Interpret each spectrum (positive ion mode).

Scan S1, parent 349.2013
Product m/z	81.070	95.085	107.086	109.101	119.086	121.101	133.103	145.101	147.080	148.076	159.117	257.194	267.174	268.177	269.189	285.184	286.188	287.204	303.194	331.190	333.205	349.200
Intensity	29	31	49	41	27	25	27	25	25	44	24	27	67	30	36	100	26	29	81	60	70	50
label	C6H9+	C7H11+	C8H11+	C8H13+	C9H11+	C9H13+	-	C11H13+	C10H11O+	-	C12H15+	-	C19H23O+ (CH6O4 lost)	-	C19H25O+ (CH4O4 lost)	C19H25O2+ (CH2O2 + H2O lost)	-	-	C19H27O3+ (CH2O2 lost)	C20H27O4+ (H2O lost)	-	C20H29O5+ precursor
Annotation?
Likely formula C20H28O5 ([M+H]+, ion C20H29O5+). Confidence 0.82. Eluted at 206 s.
Possible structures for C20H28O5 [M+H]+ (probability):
- Gibberellin A14, C=C1CC23CC1CCC2C1(C)CCC(O)C(C)(C(=O)O)C1C3C(=O)O, p=0.18
- none of these, p=0.82

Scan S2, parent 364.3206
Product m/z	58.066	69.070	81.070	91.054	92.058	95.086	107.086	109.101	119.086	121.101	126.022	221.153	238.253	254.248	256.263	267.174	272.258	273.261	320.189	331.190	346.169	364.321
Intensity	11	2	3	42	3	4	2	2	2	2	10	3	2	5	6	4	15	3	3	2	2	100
label	C3H8N+	C5H9+	C6H9+	C7H7+	-	C7H11+	C8H11+	C8H13+	C9H11+	C9H13+	-	C14H21O2+	C16H32N+	C16H32NO+	C16H34NO+	-	C16H34NO2+ (C7H8 lost)	-	-	-	-	C23H42NO2+ precursor
Which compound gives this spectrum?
Composition C23H42NO2+; not identified further. Confidence 0.95. Eluted at 205 s.
Possible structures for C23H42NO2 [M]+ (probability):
- benzoxonium chloride, CCCCCCCCCCCC[N+](CCO)(CCO)Cc1ccccc1, p=0.14
- C[N+](C)(CCCCCCCCCCCCC(O)CO)Cc1ccccc1 (in silico), p=0.05
- none of these, p=0.81

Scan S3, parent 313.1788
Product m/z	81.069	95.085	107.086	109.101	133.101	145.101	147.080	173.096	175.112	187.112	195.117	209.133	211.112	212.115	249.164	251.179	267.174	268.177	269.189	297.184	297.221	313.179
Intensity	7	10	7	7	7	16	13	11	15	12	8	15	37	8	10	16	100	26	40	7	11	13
label	C6H9+	C7H11+	C8H11+	C8H13+	C10H13+	C11H13+	C10H11O+	C12H13O+	C12H15O+	C13H15O+	C15H15+	C16H17+	C15H15O+	-	C19H21+ (CH2O2 + H2O lost)	C19H23+ (CH2O3 lost)	C19H23O+ (CH2O2 lost)	-	C19H25O+ (CO2 lost)	-	-	C20H25O3+ precursor
What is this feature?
Composition C20H25O3+; not identified further. Confidence 1.00. Eluted at 210 s.

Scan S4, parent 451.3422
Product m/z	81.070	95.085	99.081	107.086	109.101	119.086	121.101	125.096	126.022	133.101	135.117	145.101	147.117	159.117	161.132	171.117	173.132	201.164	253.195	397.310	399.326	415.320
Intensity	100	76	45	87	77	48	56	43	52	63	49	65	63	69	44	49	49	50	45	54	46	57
label	C6H9+	C7H11+	C6H11O+	C8H11+	C8H13+	C9H11+	C9H13+	C8H13O+	-	C10H13+	C10H15+	C11H13+	C11H15+	C12H15+	C12H17+	C13H15+	C13H17+	C15H21+	-	C27H41O2+ (3 H2O lost)	-	C27H43O3+ (2 H2O lost)
Identity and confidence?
Composition C27H47O5+; not identified further. Class: Steroids and steroid derivatives. Confidence 1.00. Eluted at 216 s.

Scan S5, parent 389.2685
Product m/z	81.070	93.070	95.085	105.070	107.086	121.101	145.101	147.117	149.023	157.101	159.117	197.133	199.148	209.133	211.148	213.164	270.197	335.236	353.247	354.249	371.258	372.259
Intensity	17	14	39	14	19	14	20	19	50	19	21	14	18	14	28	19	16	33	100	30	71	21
label	C6H9+	C7H9+	C7H11+	C8H9+	C8H11+	C9H13+	C11H13+	C11H15+	C8H5O3+	C12H13+	C12H15+	C15H17+	C15H19+	C16H17+	C16H19+	C16H21+	C19H26O+•	C24H31O+ (3 H2O lost)	C24H33O2+ (2 H2O lost)	-	C24H35O3+ (H2O lost)	-
Which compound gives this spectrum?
Composition C24H37O4+; not identified further. Class: Steroids and steroid derivatives. Confidence 1.00. Eluted at 218 s.

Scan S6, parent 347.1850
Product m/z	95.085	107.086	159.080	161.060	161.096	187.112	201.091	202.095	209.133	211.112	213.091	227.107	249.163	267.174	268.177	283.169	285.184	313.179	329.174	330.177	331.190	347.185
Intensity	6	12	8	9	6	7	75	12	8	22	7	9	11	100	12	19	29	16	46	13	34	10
label	C7H11+	C8H11+	C11H11O+	C10H9O2+	C11H13O+	C13H15O+	C13H13O2+	-	C16H17+	C15H15O+	C14H13O2+	C15H15O2+	C19H21+ (CH6O5 lost)	C19H23O+ (CH4O4 lost)	-	C19H23O2+ (CH2O2 + H2O lost)	C19H25O2+ (CH2O3 lost)	-	C20H25O4+ (H2O lost)	-	-	C20H27O5+ precursor
What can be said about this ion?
Composition C20H27O5+; not identified further. Confidence 1.00. Eluted at 208 s.

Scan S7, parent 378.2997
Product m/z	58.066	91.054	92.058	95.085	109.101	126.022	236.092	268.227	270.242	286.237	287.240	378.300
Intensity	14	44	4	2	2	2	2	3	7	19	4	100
label	C3H8N+	C7H7+	-	C7H11+	C8H13+	-	-	C16H30NO2+	C16H32NO2+	C16H32NO3+ (C7H8 lost)	-	C23H40NO3+ precursor
Identity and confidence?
Composition C23H40NO3+; not identified further. Confidence 1.00. Eluted at 204 s.

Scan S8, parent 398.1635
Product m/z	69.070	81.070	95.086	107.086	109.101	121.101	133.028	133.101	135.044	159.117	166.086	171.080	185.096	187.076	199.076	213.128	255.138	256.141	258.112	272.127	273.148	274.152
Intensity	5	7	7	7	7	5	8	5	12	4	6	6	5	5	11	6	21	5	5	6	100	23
label	C5H9+	C6H9+	C7H11+	C8H11+	C8H13+	C9H13+	C8H5O2+	C10H13+	C8H7O2+	C12H15+	C9H12NO2+	C12H11O+	C13H13O+	C12H11O2+	C13H11O2+	C15H17O+	C17H19O2+	-	C15H16NO3+	C16H18NO3+	C17H21O3+	-
What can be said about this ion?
Composition C19H28NO6S+; not identified further. Confidence 0.91. Eluted at 213 s.

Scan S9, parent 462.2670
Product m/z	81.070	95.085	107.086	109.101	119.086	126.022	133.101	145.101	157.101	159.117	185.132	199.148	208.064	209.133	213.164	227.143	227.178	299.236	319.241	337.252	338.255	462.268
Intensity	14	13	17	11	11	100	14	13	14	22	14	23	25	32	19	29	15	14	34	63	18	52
label	-	-	C8H11+	C8H13+	C9H11+	C2H8NO3S+	C10H13+	C11H13+	C12H13+	C12H15+	C14H17+	C15H19+	C7H14NO4S+	C16H17+	C16H21+	C16H19O+	C17H23+	-	C24H31+	C24H33O+	-	C26H40NO4S+ precursor
Best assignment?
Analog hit: Taurodeoxycholic acid | CC(CCC(=O)NCCS(=O)(=O)O)C1CCC2C3CCC4CC(O)CCC4(C)C3CC(O)C12C | [M+H-2H2O]+ | delta -2.0157 | -H2. That gives C26H40NO4S+. The link is tentative. Eluted at 214 s.

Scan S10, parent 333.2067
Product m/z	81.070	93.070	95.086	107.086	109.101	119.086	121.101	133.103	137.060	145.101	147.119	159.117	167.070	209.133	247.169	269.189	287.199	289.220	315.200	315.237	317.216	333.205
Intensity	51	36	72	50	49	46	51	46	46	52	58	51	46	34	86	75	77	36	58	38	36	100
label	C6H9+	C7H9+	C7H11+	C8H11+	C8H13+	C9H11+	C9H13+	-	C8H9O2+	C11H13+	-	C12H15+	C9H11O3+	-	C16H23O2+ (C4H6O2 lost)	C19H25O+ (CH2O2 + H2O lost)	C19H27O2+ (CH2O2 lost)	-	-	-	-	C20H29O4+ precursor
What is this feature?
Composition C20H29O4+; not identified further. Confidence 1.00. Eluted at 213 s.

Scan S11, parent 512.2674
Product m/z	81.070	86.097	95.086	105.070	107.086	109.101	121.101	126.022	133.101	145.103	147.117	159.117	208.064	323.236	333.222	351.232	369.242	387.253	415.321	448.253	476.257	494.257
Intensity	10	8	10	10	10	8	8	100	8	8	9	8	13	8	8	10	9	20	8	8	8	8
label	C6H9+	-	C7H11+	C8H9+	C8H11+	C8H13+	C9H13+	C2H8NO3S+	C10H13+	-	C11H15+	C12H15+	C7H14NO4S+	-	-	C24H31O2+	C24H33O3+	C24H35O4+	-	-	-	C26H40NO6S+ (H2O lost)
Identity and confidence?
Level 3: related to the [M+H-2H2O]+ ion of taurohyocholic acid, CC(CCC(=O)NCCS(=O)(=O)O)C1CCC2C3C(O)C(O)C4CC(O)CCC4(C)C3CCC12C, with +O2 (+31.9898 Da). That gives C26H42NO7S+. The link is tentative. Eluted at 205 s.

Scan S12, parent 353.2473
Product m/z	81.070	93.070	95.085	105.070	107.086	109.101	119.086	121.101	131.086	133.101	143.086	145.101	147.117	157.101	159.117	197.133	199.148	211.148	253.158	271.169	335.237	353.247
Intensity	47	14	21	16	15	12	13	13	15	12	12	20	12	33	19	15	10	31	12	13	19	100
label	C6H9+	C7H9+	C7H11+	C8H9+	C8H11+	C8H13+	C9H11+	C9H13+	C10H11+	C10H13+	C11H11+	C11H13+	C11H15+	C12H13+	C12H15+	C15H17+	C15H19+	C16H19+	C18H21O+	C18H23O2+ (C6H10 lost)	C24H31O+ (H2O lost)	C24H33O2+ precursor
What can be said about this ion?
Best ion formula, uncertain: C24H33O2+. Class: Steroids and steroid derivatives. Confidence 0.81. Eluted at 218 s.

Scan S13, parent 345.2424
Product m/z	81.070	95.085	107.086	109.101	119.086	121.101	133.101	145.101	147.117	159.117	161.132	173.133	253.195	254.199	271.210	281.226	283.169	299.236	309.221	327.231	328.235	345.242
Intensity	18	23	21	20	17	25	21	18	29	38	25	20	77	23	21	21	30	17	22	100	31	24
label	C6H9+	C7H11+	C8H11+	C8H13+	C9H11+	C9H13+	C10H13+	C11H13+	C11H15+	C12H15+	C12H17+	C13H17+	C19H25+ (C3H8O3 lost)	-	-	C21H29+ (CH2O2 + H2O lost)	C19H23O2+ (C3H10O lost)	C21H31O+ (CH2O2 lost)	C22H29O+ (2 H2O lost)	C22H31O2+ (H2O lost)	-	C22H33O3+ precursor
Annotation?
Composition C22H33O3+; not identified further. Confidence 1.00. Eluted at 215 s.
Possible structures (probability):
- Dinorhyocholic acid, CC(C(=O)O)C1CCC2C3C(O)C(O)C4CC(O)CCC4(C)C3CCC12C as [M+H-2H2O]+, p=0.17
- CC1C(=O)OC2CC3C4CCC5CC6OC6CC5(C)C4CCC3(C)C21 as [M+H]+, p=0.09
- CC1C(=O)OC2CC3C4CCC5CC(O)C(O)CC5(C)C4CCC3(C)C21 as [M+H-H2O]+, p=0.07
- CC(C(=O)O)C1CCC2C3CC(=O)C45CC4CCC5(C)C3CCC12C as [M+H]+, p=0.04
- CC1C(=O)OC2CC3C4CCC5CC(=O)CCC5(C)C4CCC3(C)C21 as [M+H]+, p=0.04
- none of these, p=0.59

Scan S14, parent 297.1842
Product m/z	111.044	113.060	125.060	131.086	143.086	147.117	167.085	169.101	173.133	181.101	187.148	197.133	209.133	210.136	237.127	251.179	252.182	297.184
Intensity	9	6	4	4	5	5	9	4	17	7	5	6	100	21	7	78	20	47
label	C6H7O2+	C6H9O2+	C7H9O2+	C10H11+	C11H11+	C11H15+	C13H11+	C13H13+	C13H17+	C14H13+	C14H19+	C15H17+	C16H17+ (C4H8O2 lost)	-	C17H17O+ (C3H8O lost)	C19H23+ (CH2O2 lost)	-	C20H25O2+ precursor
Which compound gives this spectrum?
Likely formula C20H24O2 ([M+H]+, ion C20H25O2+). Confidence 0.95. Eluted at 217 s.
Possible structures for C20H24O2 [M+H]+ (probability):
- CC(C)c1ccc2c(c1)CCC1C3=C(CCC21C)C(=O)OC3, p=0.44
- none of these, p=0.56

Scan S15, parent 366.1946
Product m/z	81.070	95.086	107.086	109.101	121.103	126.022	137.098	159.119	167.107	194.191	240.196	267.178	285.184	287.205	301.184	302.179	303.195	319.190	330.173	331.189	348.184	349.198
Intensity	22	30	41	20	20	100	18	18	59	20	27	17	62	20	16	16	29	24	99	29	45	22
label	C6H9+	C7H11+	C8H11+	C8H13+	-	C2H8NO3S+	-	-	C10H15O2+	C13H24N+	C14H26NO2+	-	-	-	-	C15H28NO3S+ (CH2O2 + H2O lost)	-	-	C16H28NO4S+ (2 H2O lost)	-	C16H30NO5S+ (H2O lost)	-
What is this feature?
Likely formula C16H31NO6S ([M+H]+, ion C16H32NO6S+). Confidence 0.97. Eluted at 219 s.
Possible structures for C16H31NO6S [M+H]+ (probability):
- O=C(O)CCCCCCCCCCCCC(=O)NCCS(=O)(=O)O (in silico), p=0.18
- none of these, p=0.82

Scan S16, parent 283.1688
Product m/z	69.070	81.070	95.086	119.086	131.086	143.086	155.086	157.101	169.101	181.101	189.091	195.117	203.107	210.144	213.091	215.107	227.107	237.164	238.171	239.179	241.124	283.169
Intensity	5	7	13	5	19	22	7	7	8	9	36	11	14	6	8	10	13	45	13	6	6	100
label	C5H9+	C6H9+	C7H11+	C9H11+	C10H11+	C11H11+	C12H11+	C12H13+	C13H13+	C14H13+	C12H13O2+ (C7H10 lost)	C15H15+ (C4H8O2 lost)	C13H15O2+ (C6H8 lost)	-	C14H13O2+ (C5H10 lost)	C14H15O2+ (C5H8 lost)	C15H15O2+ (C4H8 lost)	C18H21+ (CH2O2 lost)	C18H22+•	C18H23+ (CO2 lost)	C16H17O2+ (C3H6 lost)	C19H23O2+ precursor
Which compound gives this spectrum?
Composition C19H23O2+; not identified further. Confidence 0.90. Eluted at 211 s.

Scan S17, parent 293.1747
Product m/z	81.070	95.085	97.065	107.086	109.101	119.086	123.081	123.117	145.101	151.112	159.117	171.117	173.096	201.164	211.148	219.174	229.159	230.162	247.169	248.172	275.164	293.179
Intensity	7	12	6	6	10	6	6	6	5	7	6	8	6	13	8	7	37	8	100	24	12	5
label	C6H9+	C7H11+	C6H9O+	C8H11+	C8H13+	C9H11+	C8H11O+	-	C11H13+	C10H15O+	C12H15+	C13H15+	C12H13O+	C15H21+ (C2H4O4 lost)	C16H19+ (CH6O4 lost)	C15H23O+ (C2H2O3 lost)	C16H21O+ (CH2O2 + H2O lost)	-	C16H23O2+ (CH2O2 lost)	-	C17H23O3+ (H2O lost)	-
What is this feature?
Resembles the [M+H]+ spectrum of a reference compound (CC(C(=O)O)=C1CCC2(C)CCC(O)C(C)C2C1=O, m/z 267.1591); the precursor differs by +C2H2. Likely C17H24O4, observed as [M+H]+. Likely change: C2H2 more (two carbons and a double bond). The link is tentative. Eluted at 212 s.

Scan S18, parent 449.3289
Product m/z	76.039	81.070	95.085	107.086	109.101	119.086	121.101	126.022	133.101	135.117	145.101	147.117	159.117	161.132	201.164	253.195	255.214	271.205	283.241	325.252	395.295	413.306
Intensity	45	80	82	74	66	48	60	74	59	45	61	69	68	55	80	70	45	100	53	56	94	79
label	-	C6H9+	C7H11+	C8H11+	C8H13+	C9H11+	C9H13+	-	C10H13+	C10H15+	C11H13+	C11H15+	C12H15+	C12H17+	C15H21+	-	-	C19H27O+	C21H31+	-	C27H39O2+ (3 H2O lost)	C27H41O3+ (2 H2O lost)
Which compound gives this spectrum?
Composition C27H45O5+; not identified further. Confidence 0.99. Eluted at 218 s.

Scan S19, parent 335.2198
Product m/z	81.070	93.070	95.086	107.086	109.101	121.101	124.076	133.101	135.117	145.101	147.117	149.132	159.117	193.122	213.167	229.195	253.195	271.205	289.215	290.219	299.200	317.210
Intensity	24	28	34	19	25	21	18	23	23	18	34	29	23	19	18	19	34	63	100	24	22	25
label	C6H9+	C7H9+	C7H11+	C8H11+	C8H13+	C9H13+	-	C10H13+	C10H15+	C11H13+	C11H15+	C11H17+	C12H15+	C12H17O2+	-	C17H25+	C19H25+ (CH6O4 lost)	C19H27O+ (CH2O2 + H2O lost)	C19H29O2+ (CH2O2 lost)	-	C20H27O2+ (2 H2O lost)	C20H29O3+ (H2O lost)
Which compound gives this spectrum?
Likely formula C20H30O4 ([M+H]+, ion C20H31O4+). Confidence 0.95. Eluted at 202 s.
Possible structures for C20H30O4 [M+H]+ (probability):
- Agathic acid, C=C1CCC2C(C)(C(=O)O)CCCC2(C)C1CCC(C)=CC(=O)O, p=0.17
- C=CC1(C)CC(O)C2(CCC3C(C)(C(=O)O)CCCC3(C)C2=O)C1, p=0.11
- CC1(C(=O)O)CCCC2(C)C3CCC4CC3(CCC12)CC4C(=O)O, p=0.07
- none of these, p=0.65

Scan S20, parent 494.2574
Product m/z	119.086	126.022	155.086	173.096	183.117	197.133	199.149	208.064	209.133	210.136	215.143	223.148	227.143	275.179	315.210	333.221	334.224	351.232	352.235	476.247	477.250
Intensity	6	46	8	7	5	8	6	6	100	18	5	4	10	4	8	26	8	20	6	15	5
label	C9H11+	C2H8NO3S+	C12H11+	C12H13O+	C14H15+	C15H17+	C15H19+	C7H14NO4S+	C16H17+	-	C15H19O+	C17H19+	C16H19O+	-	C24H27+	C24H29O+	-	C24H31O2+	-	C26H38NO5S+ (H2O lost)	-
Which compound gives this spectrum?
Level 3: related to the [M+H]+ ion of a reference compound, CC(CCC(=O)NCCS(=O)(=O)O)C1CCC2C3C=CC4CC(=O)CCC4(C)C3CC(O)C12C, with -H2 (-2.0157 Da). That gives C26H39NO6S ([M+H]+). Probably two fewer hydrogens (one more ring or double bond); the site is not known. Treat the relationship as a lead only. Eluted at 215 s.

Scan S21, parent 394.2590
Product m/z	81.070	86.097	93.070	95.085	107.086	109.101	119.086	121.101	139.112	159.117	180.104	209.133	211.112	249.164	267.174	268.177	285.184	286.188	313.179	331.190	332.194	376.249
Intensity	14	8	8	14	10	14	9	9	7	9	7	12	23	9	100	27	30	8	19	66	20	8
label	C6H9+	-	C7H9+	C7H11+	C8H11+	C8H13+	C9H11+	C9H13+	C9H15O+	C12H15+	-	C16H17+	C15H15O+	C19H21+	C19H23O+	-	C19H25O2+	-	C20H25O3+ (C2H11NO2 lost)	C20H27O4+ (C2H9NO lost)	-	C22H34NO4+ (H2O lost)
Best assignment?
Composition C22H36NO5+; not identified further. Class: Prenol lipids. Confidence 0.99. Eluted at 207 s.

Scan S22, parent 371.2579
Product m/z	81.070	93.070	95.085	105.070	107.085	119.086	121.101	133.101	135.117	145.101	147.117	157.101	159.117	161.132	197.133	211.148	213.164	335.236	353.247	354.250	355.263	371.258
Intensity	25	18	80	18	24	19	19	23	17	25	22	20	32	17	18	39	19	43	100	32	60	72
label	C6H9+	C7H9+	C7H11+	C8H9+	C8H11+	C9H11+	C9H13+	C10H13+	C10H15+	C11H13+	C11H15+	C12H13+	C12H15+	C12H17+	C15H17+	C16H19+	C16H21+	C24H31O+ (2 H2O lost)	C24H33O2+ (H2O lost)	-	-	C24H35O3+ precursor
Identity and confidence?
Composition C24H35O3+; not identified further. Class: Steroids and steroid derivatives. Confidence 1.00. Eluted at 217 s.

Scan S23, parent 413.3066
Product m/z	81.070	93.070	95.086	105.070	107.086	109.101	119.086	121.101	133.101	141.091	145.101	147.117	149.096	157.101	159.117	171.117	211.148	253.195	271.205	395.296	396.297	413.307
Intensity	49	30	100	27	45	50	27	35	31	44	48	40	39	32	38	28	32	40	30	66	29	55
label	C6H9+	C7H9+	C7H11+	C8H9+	C8H11+	C8H13+	C9H11+	C9H13+	C10H13+	-	C11H13+	C11H15+	C10H13O+	C12H13+	C12H15+	C13H15+	C16H19+	-	C19H27O+	C27H39O2+ (H2O lost)	-	C27H41O3+ precursor
What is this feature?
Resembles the [M+H-H2O]+ spectrum of 9-acetyl-17-hydroxy-10,14-dimethyl-20-oxahexacyclo[11.9.0.0<2,10>.0<4,9>.0<14, 19>.0<19,21>]docosane (CC(=O)C12CCCCC1CC1C3CC4OC45CC(O)CCC5(C)C3CCC12C, m/z 369.2788); the precursor differs by +C2H4O. Ion formula C27H41O3+. The scaffold is a hypothesis. Possibly an in-source product of S18. Eluted at 219 s.

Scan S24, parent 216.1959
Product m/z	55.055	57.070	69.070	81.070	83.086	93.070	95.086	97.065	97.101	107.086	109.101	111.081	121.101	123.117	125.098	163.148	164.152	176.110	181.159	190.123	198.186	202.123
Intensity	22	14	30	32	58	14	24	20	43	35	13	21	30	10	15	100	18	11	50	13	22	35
label	C4H7+	C4H9+	C5H9+	C6H9+	C6H11+	C7H9+	C7H11+	C6H9O+	C7H13+	C8H11+	C8H13+	C7H11O+	C9H13+ (C3H13NO2 lost)	C9H15+ (C3H11NO2 lost)	-	C12H19+ (2 H2O + NH3 lost)	-	-	C12H21O+ (H2O + NH3 lost)	-	C12H24NO+ (H2O lost)	-
Identity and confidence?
Composition C12H26NO2+; not identified further. Class: Fatty Acyls. Confidence 1.00. Eluted at 213 s.

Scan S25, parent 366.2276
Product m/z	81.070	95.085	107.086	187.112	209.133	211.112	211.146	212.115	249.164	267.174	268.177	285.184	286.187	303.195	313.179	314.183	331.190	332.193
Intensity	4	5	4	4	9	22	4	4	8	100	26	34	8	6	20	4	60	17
label	C6H9+	C7H11+	C8H11+	C13H15O+	-	-	-	-	C19H21+	C19H23O+ (CH9NO4 lost)	-	C19H25O2+ (CH7NO3 lost)	-	C19H27O3+ (CH5NO2 lost)	C20H25O3+ (2 H2O + NH3 lost)	-	C20H27O4+ (H2O + NH3 lost)	-
Best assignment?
Likely formula C20H28O5 ([M+NH4]+, ion C20H32NO5+). Class: Prenol lipids. Confidence 0.94. Eluted at 210 s.

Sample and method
Sample origin: Mus musculus
Mass spectrometer: Q-Exactive
Preparation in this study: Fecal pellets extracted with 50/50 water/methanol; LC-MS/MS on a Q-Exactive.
Sample: treatment: room air control; setting: On counter; time: collection 2; dose: 4 weeks; material: feces; medium: high-fat diet; latitude and longitude as deposited: 32.84 N, 117.26 W; cage: 12; genotype: LDLR knockout; extract: 50/50 water/methanol
Project: Mouse Fecal Metabolites
Repository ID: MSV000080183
